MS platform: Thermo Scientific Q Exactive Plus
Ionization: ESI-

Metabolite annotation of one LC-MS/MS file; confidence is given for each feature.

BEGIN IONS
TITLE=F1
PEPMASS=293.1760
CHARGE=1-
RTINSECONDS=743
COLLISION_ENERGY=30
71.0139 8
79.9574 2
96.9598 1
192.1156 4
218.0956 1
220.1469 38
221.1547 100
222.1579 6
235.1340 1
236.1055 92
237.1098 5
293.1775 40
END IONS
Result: No confident match or formula.

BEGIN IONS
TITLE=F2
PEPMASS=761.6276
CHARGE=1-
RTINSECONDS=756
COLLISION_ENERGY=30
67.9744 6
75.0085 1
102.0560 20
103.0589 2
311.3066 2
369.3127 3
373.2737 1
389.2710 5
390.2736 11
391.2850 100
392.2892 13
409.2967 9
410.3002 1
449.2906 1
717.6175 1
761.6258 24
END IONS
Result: No annotation.

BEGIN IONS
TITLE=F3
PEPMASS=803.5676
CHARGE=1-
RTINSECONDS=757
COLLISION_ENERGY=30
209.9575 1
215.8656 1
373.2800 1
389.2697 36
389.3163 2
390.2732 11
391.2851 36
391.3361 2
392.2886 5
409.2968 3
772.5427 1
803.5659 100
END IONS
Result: Unknown.
